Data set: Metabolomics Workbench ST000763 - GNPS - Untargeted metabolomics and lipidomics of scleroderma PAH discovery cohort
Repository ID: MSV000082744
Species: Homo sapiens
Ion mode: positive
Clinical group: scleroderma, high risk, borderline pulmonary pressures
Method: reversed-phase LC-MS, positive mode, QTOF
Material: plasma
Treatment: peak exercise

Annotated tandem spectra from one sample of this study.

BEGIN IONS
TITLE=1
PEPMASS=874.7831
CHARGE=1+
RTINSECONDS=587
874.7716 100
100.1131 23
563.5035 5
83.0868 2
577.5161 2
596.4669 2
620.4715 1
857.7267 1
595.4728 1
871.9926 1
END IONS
Composition C55H104NO6+; not identified further.
Annotated peaks: m/z 563.5035 C36H67O4+

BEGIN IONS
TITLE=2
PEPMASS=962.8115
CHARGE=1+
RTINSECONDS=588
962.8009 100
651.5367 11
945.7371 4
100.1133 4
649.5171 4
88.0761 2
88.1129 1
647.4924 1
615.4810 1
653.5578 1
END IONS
The ion is best explained as C62H108NO6+.
Annotated peaks: m/z 651.5367 C43H71O4+; m/z 649.5171 C43H69O4+; m/z 88.1129 C5H14N+; m/z 88.0761 C4H10NO+

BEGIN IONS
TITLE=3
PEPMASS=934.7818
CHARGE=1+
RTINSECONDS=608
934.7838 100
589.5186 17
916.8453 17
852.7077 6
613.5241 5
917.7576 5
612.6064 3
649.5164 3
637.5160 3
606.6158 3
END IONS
Composition C60H104NO6+; not identified further. Likely class: Glycerolipids.
Annotated peaks: m/z 934.7838 C60H104NO6+ (precursor); m/z 917.7576 C60H101O6+; m/z 852.7077 C54H94NO6+; m/z 649.5164 C43H69O4+; m/z 637.5160 C42H69O4+; m/z 613.5241 C43H67NO+•; m/z 612.6064 C42H78NO+; m/z 606.6158 C40H80NO2+; m/z 589.5186 C38H69O4+

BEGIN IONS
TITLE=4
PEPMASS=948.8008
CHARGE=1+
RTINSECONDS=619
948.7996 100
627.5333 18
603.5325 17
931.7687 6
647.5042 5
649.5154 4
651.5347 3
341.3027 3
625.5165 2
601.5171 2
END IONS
Composition C61H106NO6+; not identified further. Likely class: Glycerolipids.
Annotated peaks: m/z 948.7996 C61H106NO6+ (precursor); m/z 651.5347 C43H71O4+; m/z 647.5042 C43H67O4+; m/z 627.5333 C41H71O4+; m/z 625.5165 C41H69O4+; m/z 603.5325 C39H71O4+; m/z 601.5171 C39H69O4+

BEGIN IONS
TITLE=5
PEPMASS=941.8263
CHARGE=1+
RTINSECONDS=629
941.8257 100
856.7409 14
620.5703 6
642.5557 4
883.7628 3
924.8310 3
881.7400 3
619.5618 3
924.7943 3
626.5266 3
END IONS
Composition C59H109N2O6+; not identified further. Another ion of the same compound would help confirm this.
Annotated peaks: m/z 941.8257 C59H109N2O6+ (precursor); m/z 924.8310 C59H108N2O5+•; m/z 883.7628 C56H101NO6+•; m/z 856.7409 C54H98NO6+; m/z 619.5618 C35H75N2O6+

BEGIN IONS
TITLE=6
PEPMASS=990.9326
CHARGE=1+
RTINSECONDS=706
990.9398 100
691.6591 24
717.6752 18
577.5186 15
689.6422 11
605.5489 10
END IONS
Best ion formula, uncertain: C63H124NO6+.
Annotated peaks: m/z 990.9398 C63H124NO6+ (precursor); m/z 717.6752 C47H89O4+; m/z 691.6591 C45H87O4+; m/z 689.6422 C45H85O4+; m/z 605.5489 C39H73O4+; m/z 577.5186 C37H69O4+

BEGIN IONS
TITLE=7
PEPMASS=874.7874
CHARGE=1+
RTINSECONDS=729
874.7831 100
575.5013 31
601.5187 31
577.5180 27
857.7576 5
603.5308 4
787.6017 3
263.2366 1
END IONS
triacylglycerol; TG 52:3; C55H100O6; [M+NH4]+.
Annotated peaks: m/z 874.7831 C55H104NO6+ (precursor); m/z 857.7576 C55H101O6+; m/z 601.5187 C39H69O4+; m/z 577.5180 C37H69O4+; m/z 575.5013 C37H67O4+
